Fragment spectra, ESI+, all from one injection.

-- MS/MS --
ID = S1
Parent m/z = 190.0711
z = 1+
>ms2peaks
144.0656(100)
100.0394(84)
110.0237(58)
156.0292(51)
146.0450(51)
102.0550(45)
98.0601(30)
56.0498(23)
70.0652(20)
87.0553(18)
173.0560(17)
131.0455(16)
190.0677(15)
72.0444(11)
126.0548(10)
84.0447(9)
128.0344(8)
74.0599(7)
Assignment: Ion C7H12NO5+, likely [M+H]+ of C7H11NO5; structure open. (p = 0.88). Elutes at 0.8 min. Energy setting: 32.
Peaks:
156.0292 = C6H6NO4+ (loss of CH6O)
146.0450 = C5H8NO4+ (loss of C2H4O)
144.0656 = C6H10NO3+ (loss of CH2O2)
128.0344 = C5H6NO3+ (loss of C2H6O2)
126.0548 = C6H8NO2+ (loss of CH2O2 + H2O)
110.0237 = C5H4NO2+ (loss of C2H8O3)
102.0550 = C4H8NO2+ (loss of C3H4O3)
100.0394 = C4H6NO2+ (loss of C3H6O3)
98.0601 = C5H8NO+ (loss of C2H4O4)
84.0447 = C4H6NO+
74.0599 = C3H8NO+
72.0444 = C3H6NO+
70.0652 = C4H8N+
56.0498 = C3H6N+

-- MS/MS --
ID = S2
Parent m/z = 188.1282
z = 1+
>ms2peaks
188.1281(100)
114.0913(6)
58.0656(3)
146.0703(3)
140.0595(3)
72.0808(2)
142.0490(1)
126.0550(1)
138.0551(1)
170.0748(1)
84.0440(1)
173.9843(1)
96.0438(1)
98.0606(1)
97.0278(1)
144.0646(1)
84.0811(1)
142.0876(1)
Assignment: Ion formula C9H18NO3+; adduct and structure open. (p = 0.98). Elutes at 0.8 min. Energy setting: 32.
Peaks:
188.1281 = precursor
126.0550 = C6H8NO2+ (loss of C3H10O)
114.0913 = C6H12NO+ (loss of C3H6O2)
98.0606 = C5H8NO+ (loss of C4H10O2)
97.0278 = C5H5O2+ (loss of C4H13NO)
96.0438 = C5H6NO+ (loss of C4H12O2)
84.0811 = C5H10N+
84.0440 = C4H6NO+
72.0808 = C4H10N+
58.0656 = C3H8N+

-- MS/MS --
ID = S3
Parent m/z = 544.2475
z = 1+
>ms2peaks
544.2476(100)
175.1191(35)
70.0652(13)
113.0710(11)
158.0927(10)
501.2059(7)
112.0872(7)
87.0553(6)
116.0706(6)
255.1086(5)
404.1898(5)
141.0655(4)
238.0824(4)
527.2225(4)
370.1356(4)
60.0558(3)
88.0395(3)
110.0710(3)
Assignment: Ion formula C20H34N9O9+; adduct and structure open. Another ion of the same compound would help confirm this. (p = 0.93). Elutes at 0.9 min. Energy setting: 32.
Peaks:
544.2476 = precursor
527.2225 = C20H31N8O9+ (loss of NH3)
501.2059 = C18H29N8O9+ (loss of C2H5N)
404.1898 = C14H26N7O7+
370.1356 = C14H20N5O7+
238.0824 = C10H12N3O4+
175.1191 = C6H15N4O2+
158.0927 = C6H12N3O2+
141.0655 = C6H9N2O2+
116.0706 = C5H10NO2+
113.0710 = C5H9N2O+
112.0872 = C5H10N3+
110.0710 = C5H8N3+
88.0395 = C3H6NO2+
87.0553 = C3H7N2O+
70.0652 = C4H8N+

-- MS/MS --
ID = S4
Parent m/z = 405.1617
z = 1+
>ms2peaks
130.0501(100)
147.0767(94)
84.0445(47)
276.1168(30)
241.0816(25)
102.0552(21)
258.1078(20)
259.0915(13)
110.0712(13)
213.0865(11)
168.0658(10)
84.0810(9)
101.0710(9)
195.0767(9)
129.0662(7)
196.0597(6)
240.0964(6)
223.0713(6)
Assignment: Ion C15H25N4O9+, likely [M+H]+ of C15H24N4O9; structure open. (p = 0.99). Elutes at 0.9 min. Energy setting: 32.
Peaks:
258.1078 = C10H16N3O5+
241.0816 = C10H13N2O5+
223.0713 = C10H11N2O4+
213.0865 = C9H13N2O4+
195.0767 = C9H11N2O3+
168.0658 = C8H10NO3+
147.0767 = C5H11N2O3+
130.0501 = C5H8NO3+
129.0662 = C5H9N2O2+
110.0712 = C5H8N3+
102.0552 = C4H8NO2+
101.0710 = C4H9N2O+
84.0810 = C5H10N+
84.0445 = C4H6NO+

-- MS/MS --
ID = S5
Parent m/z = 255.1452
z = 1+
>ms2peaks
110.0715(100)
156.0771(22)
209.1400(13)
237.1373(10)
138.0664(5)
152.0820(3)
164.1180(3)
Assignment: Tentative: histidyl-dl-valine (C11H18N4O3, [M+H]+), CC(C)C(NC(=O)C(N)Cc1c[nH]cn1)C(=O)O, or a close isomer. Compound class: Organic acids and derivatives / Carboxylic acids and derivatives. Elutes at 0.8 min. Energy setting: 32.
Peaks:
209.1400 = C10H17N4O+ (loss of CH2O2)
164.1180 = C9H14N3+ (loss of C2H5NO3)
156.0771 = C6H10N3O2+ (loss of C5H9NO)
138.0664 = C6H8N3O+
110.0715 = C5H8N3+

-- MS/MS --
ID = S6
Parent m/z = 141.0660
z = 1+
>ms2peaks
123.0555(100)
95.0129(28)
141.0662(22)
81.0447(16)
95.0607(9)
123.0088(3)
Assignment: Ion formula C6H9N2O2+; adduct and structure open. (p = 1.00). Elutes at 0.9 min. Energy setting: 32.
Peaks:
141.0662 = precursor
123.0555 = C6H7N2O+ (loss of H2O)
95.0607 = C5H7N2+ (loss of CH2O2)
95.0129 = C5H3O2+ (loss of CH6N2)
81.0447 = C4H5N2+ (loss of C2H4O2)

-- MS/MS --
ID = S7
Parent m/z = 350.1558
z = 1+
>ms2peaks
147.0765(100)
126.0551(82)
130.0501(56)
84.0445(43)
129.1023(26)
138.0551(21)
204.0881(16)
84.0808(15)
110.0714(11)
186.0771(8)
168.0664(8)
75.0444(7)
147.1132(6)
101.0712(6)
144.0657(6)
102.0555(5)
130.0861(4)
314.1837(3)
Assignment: Ion C13H24N3O8+, likely [M+H]+ of C13H23N3O8; structure open. (p = 0.94). Elutes at 0.8 min. Energy setting: 32.
Peaks:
186.0771 = C8H12NO4+
168.0664 = C8H10NO3+
147.1132 = C6H15N2O2+
147.0765 = C5H11N2O3+
144.0657 = C6H10NO3+
138.0551 = C7H8NO2+
130.0501 = C5H8NO3+
129.1023 = C6H13N2O+
126.0551 = C6H8NO2+
110.0714 = C5H8N3+
102.0555 = C4H8NO2+
101.0712 = C4H9N2O+
84.0808 = C5H10N+
84.0445 = C4H6NO+
75.0444 = C3H7O2+
Structure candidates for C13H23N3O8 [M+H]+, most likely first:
0.10 CC(=O)NC1C(OC(=O)C(N)CCC(N)=O)OC(CO)C(O)C1O
0.09 CC(=O)NC(=O)C(N)COC1OC(CO)C(O)C(O)C1NC(C)=O
0.07 CC(=O)NC1C(NC(=O)CCC(N)C(=O)O)OC(CO)C(O)C1O (in silico)
0.74 other

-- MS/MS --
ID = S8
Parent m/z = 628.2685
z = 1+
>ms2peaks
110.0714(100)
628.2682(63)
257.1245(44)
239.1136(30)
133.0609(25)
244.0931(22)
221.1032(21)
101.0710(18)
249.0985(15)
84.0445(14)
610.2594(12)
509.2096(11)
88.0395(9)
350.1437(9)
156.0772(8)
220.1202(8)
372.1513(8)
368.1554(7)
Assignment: Ion C24H38N9O11+, likely [M+H]+ of C24H37N9O11; structure open. Class: Polypeptides. (p = 1.00). Elutes at 0.8 min. Energy setting: 32.
Peaks:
628.2682 = precursor
610.2594 = C24H36N9O10+ (loss of H2O)
509.2096 = C20H29N8O8+
368.1554 = C14H26NO10+
257.1245 = C10H17N4O4+
249.0985 = C11H13N4O3+
244.0931 = C9H14N3O5+
220.1202 = C10H14N5O+
156.0772 = C6H10N3O2+
133.0609 = C4H9N2O3+
110.0714 = C5H8N3+
101.0710 = C4H9N2O+
88.0395 = C3H6NO2+
84.0445 = C4H6NO+
Structure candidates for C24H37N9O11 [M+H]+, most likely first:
0.20 CC(O)C(NC(=O)C(Cc1cnc[nH]1)NC(=O)C(CCC(N)=O)NC(=O)C(CCC(N)=O)NC(=O)C(N)CC(=O)O)C(=O)O (in silico)
0.80 other

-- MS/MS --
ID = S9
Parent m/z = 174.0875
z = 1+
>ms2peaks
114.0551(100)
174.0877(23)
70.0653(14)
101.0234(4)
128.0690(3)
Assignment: Ion formula C6H12N3O3+; adduct and structure open. (p = 0.99). Elutes at 0.9 min. Energy setting: 32.
Peaks:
174.0877 = precursor
114.0551 = C5H8NO2+ (loss of CH4N2O)
70.0653 = C4H8N+
Structure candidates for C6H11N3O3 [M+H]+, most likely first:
0.41 2-oxoarginine, N=C(N)NCCCC(=O)C(=O)O
0.59 other

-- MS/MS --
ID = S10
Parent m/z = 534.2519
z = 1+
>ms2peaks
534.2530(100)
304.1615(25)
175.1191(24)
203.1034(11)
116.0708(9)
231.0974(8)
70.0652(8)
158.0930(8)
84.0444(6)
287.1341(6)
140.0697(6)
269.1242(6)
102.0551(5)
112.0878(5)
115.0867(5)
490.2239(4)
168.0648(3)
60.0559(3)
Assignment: Ion C20H36N7O10+, likely [M+H]+ of C20H35N7O10; structure open. Class: Polypeptides. (p = 1.00). Elutes at 0.8 min. Energy setting: 32.
Peaks:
534.2530 = precursor
304.1615 = C11H22N5O5+
287.1341 = C10H23O9+
231.0974 = C9H15N2O5+
175.1191 = C6H15N4O2+
168.0648 = C8H10NO3+
158.0930 = C6H12N3O2+
140.0697 = C5H8N4O+•
116.0708 = C5H10NO2+
115.0867 = C5H11N2O+
112.0878 = C5H10N3+
102.0551 = C4H8NO2+
84.0444 = C4H6NO+
70.0652 = C4H8N+
Structure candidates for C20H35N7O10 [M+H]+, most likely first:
0.18 CC(O)C(N)C(=O)NC(CCC(=O)O)C(=O)NC(CCC(=O)O)C(=O)NC(CCCNC(=N)N)C(=O)O (in silico)
0.82 other

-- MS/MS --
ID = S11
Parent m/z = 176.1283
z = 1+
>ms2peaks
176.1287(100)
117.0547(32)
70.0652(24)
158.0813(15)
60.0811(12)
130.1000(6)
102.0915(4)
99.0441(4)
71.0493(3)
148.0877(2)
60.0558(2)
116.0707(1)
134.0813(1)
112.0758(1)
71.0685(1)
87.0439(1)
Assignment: Ion formula C8H18NO3+; adduct and structure open. (p = 0.99). Elutes at 0.8 min. Energy setting: 32.
Peaks:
176.1287 = precursor
117.0547 = C5H9O3+ (loss of C3H9N)
102.0915 = C5H12NO+ (loss of C3H6O2)
99.0441 = C5H7O2+ (loss of C3H11NO)
71.0493 = C4H7O+
70.0652 = C4H8N+
60.0811 = C3H10N+
Structure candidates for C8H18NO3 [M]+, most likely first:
0.17 [(2R)-2-hydroxy-4-methoxy-4-oxobutyl]-trimethylazanium, COC(=O)CC(O)C[N+](C)(C)C
0.83 other

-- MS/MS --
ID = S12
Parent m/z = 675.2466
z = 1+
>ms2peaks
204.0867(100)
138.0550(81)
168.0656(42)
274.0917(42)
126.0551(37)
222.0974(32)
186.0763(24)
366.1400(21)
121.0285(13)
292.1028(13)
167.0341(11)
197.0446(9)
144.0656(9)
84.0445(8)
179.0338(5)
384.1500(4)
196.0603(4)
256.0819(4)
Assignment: [M+H]+, C25H42N2O19, OC1CC(OC2C(O)C(CO)OC(OC3C(CO)OC(O)C(NC(C)=O)C3O)C2O)(C(=O)O)OC(C(O)C(O)CO)C1NC(C)=O, 3'-SLN [level 2] Ambiguous: 6'-SLN (CC(=O)NC1C(O)OC(CO)C(OC2OC(COC3(C(=O)O)CC(O)C(NC(C)=O)C(C(O)C(O)CO)O3)C(O)C(O)C2O)C1O) fits too. Class: Organic oxygen compounds > Organooxygen compounds. Elutes at 0.9 min. Energy setting: 32.
Peaks:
366.1400 = C14H24NO10+
292.1028 = C11H18NO8+
274.0917 = C11H16NO7+
256.0819 = C11H14NO6+
222.0974 = C8H16NO6+
204.0867 = C8H14NO5+
197.0446 = C9H9O5+
196.0603 = C9H10NO4+
186.0763 = C8H12NO4+
179.0338 = C9H7O4+
168.0656 = C8H10NO3+
167.0341 = C8H7O4+
144.0656 = C6H10NO3+
138.0550 = C7H8NO2+
126.0551 = C6H8NO2+
121.0285 = C7H5O2+
84.0445 = C4H6NO+

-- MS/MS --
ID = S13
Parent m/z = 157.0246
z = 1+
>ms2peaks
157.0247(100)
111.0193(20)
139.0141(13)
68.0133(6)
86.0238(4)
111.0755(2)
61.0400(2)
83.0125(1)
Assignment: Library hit: Orotic acid; C5H4N2O4; [M+H]+; O=C(O)c1cc(O)nc(O)n1. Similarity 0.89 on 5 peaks. Elutes at 0.9 min. Energy setting: 32.
Peaks:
157.0247 = precursor
139.0141 = C5H3N2O3+ (loss of H2O)
111.0193 = C4H3N2O2+ (loss of CH2O2)
86.0238 = C3H4NO2+ (loss of C2HNO2)
68.0133 = C3H2NO+ (loss of C2H3NO3)

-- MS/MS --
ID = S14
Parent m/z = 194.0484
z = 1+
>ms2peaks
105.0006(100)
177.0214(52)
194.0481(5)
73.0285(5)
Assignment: Ion formula C6H12NO4S+; adduct and structure open. Class: Carboxylic acids and derivatives. (p = 1.00). Elutes at 0.9 min. Energy setting: 32.
Peaks:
194.0481 = precursor
177.0214 = C6H9O4S+ (loss of NH3)
105.0006 = C3H5O2S+ (loss of C3H7NO2)
73.0285 = C3H5O2+

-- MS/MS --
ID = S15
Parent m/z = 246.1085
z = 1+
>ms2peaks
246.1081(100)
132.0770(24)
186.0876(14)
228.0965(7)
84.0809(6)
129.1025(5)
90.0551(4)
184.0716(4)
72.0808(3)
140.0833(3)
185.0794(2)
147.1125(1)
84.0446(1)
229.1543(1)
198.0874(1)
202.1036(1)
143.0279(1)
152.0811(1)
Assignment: Ion formula C9H16N3O5+; adduct and structure open. (p = 0.97). Elutes at 0.8 min. Energy setting: 32.
Peaks:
246.1081 = precursor
198.0874 = C8H12N3O3+ (loss of CH4O2)
186.0876 = C7H12N3O3+ (loss of C2H4O2)
184.0716 = C7H10N3O3+ (loss of C2H6O2)
147.1125 = C6H15N2O2+ (loss of C3HNO3)
132.0770 = C4H10N3O2+
129.1025 = C6H13N2O+
90.0551 = C3H8NO2+
84.0809 = C5H10N+
84.0446 = C4H6NO+
72.0808 = C4H10N+

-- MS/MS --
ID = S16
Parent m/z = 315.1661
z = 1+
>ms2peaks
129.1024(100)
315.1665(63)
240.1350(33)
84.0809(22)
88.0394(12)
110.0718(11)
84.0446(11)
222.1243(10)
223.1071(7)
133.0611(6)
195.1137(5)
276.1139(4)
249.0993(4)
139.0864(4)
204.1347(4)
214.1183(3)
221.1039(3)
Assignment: Ion formula C13H23N4O5+; adduct and structure open. (p = 0.94). Elutes at 0.9 min. Energy setting: 32.
Peaks:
315.1665 = precursor
240.1350 = C11H18N3O3+ (loss of C2H5NO2)
223.1071 = C11H15N2O3+ (loss of C2H8N2O2)
222.1243 = C11H16N3O2+ (loss of C2H7NO3)
195.1137 = C10H15N2O2+
133.0611 = C4H9N2O3+
129.1024 = C6H13N2O+
110.0718 = C5H8N3+
88.0394 = C3H6NO2+
84.0809 = C5H10N+
84.0446 = C4H6NO+
Structure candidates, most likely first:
0.18 Glu-Lys-Gly, NCCCCC(NC(=O)C(N)CCC(=O)O)C(=O)NCC(=O)O as [M+H-H2O]+
0.04 NCCCCC(NC(=O)C1CCC(=O)N1)C(=O)NCC(=O)O as [M+H]+ (in silico)
0.78 other

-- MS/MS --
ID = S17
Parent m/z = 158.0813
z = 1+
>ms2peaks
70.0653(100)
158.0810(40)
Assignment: Ion formula C7H12NO3+; adduct and structure open. Class: Carboxylic acids and derivatives. (p = 1.00). Elutes at 0.8 min. Energy setting: 32.
Peaks:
158.0810 = precursor
70.0653 = C4H8N+ (loss of C3H4O3)

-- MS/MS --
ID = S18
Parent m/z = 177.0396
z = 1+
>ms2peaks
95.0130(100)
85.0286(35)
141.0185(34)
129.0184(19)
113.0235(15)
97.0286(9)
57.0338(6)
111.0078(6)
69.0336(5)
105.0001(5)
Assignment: Ascorbic acid, C6H8O6, [M+H]+, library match (level 2). SMILES O=C1OC(C(O)CO)C(O)=C1O The isomer OCC(O)c1oc(O)c(O)c1O fits about as well. Belongs to Dihydrofurans. Elutes at 0.9 min. Energy setting: 32.
Peaks:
141.0185 = C6H5O4+ (loss of 2 H2O)
129.0184 = C5H5O4+ (loss of CH4O2)
113.0235 = C5H5O3+ (loss of CH2O2 + H2O)
111.0078 = C5H3O3+ (loss of CH6O3)
97.0286 = C5H5O2+ (loss of CH4O4)
95.0130 = C5H3O2+ (loss of CH6O4)
85.0286 = C4H5O2+ (loss of C2H4O4)
69.0336 = C4H5O+
57.0338 = C3H5O+

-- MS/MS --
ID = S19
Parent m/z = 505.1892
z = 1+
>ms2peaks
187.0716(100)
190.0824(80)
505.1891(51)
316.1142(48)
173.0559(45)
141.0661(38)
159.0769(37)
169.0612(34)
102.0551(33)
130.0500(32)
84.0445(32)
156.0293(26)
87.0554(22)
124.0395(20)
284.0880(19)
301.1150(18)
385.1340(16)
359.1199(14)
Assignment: Ion C18H29N6O11+, likely [M+H]+ of C18H28N6O11; structure open. Class: Polypeptides. (p = 1.00). Elutes at 0.9 min. Energy setting: 32.
Peaks:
505.1891 = precursor
359.1199 = C13H19N4O8+
316.1142 = C12H18N3O7+
301.1150 = C11H17N4O6+
284.0880 = C11H14N3O6+
190.0824 = C6H12N3O4+
187.0716 = C7H11N2O4+
173.0559 = C6H9N2O4+
169.0612 = C7H9N2O3+
159.0769 = C6H11N2O3+
156.0293 = C6H6NO4+
141.0661 = C6H9N2O2+
130.0500 = C5H8NO3+
124.0395 = C6H6NO2+
102.0551 = C4H8NO2+
87.0554 = C3H7N2O+
84.0445 = C4H6NO+
Structure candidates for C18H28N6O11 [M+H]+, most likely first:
0.12 NC(=O)CC(NC(=O)C(CCC(=O)O)NC(=O)CNC(=O)CCC(N)C(=O)O)C(=O)NCC(=O)O (in silico)
0.88 other

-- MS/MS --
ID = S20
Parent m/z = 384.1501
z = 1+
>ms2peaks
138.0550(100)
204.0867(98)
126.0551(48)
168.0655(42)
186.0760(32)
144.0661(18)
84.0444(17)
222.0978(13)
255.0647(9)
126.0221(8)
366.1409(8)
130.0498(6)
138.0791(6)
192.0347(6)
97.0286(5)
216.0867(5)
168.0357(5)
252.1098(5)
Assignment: Gal.beta.1-4GlcNAc, CC(=O)NC1C(O)OC(CO)C(OC2OC(CO)C(O)C(O)C2O)C1O or a close isomer (C14H25NO11, [M+H]+). (p = 0.99). Elutes at 0.8 min. Energy setting: 32.
Peaks:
366.1409 = C14H24NO10+ (loss of H2O)
222.0978 = C8H16NO6+
216.0867 = C9H14NO5+
204.0867 = C8H14NO5+
186.0760 = C8H12NO4+
168.0655 = C8H10NO3+
144.0661 = C6H10NO3+
138.0550 = C7H8NO2+
130.0498 = C5H8NO3+
126.0551 = C6H8NO2+
97.0286 = C5H5O2+
84.0444 = C4H6NO+
Structure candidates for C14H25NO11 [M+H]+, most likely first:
0.27 Gal.beta.1-4GlcNAc, CC(=O)NC1C(O)OC(CO)C(OC2OC(CO)C(O)C(O)C2O)C1O
0.14 Glycan Lacto-N-biose, CC(=O)NC1C(O)OC(CO)C(O)C1OC1OC(CO)C(O)C(O)C1O
0.07 beta-Galp-(1->6)-GlcNAcp, CC(=O)NC1C(O)OC(COC2OC(CO)C(O)C(O)C2O)C(O)C1O
0.03 beta-GalpNAc-(1->2)-Galp, CC(=O)NC1C(OC2C(O)OC(CO)C(O)C2O)OC(CO)C(O)C1O
0.49 other

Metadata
Sample origin: Homo sapiens
MS platform: Thermo Q Exactive HF-X Orbitrap
Preparation in this study: Seminal plasma (50 µL) extracted with methanol containing tryptophan-d5, dried, reconstituted in water-methanol; reversed-phase UPLC HSS T3 C18, Q Exactive HF-X Orbitrap.
Material: seminal plasma
Clinical group: low semen quality
Birth outcome: Not-live birth
This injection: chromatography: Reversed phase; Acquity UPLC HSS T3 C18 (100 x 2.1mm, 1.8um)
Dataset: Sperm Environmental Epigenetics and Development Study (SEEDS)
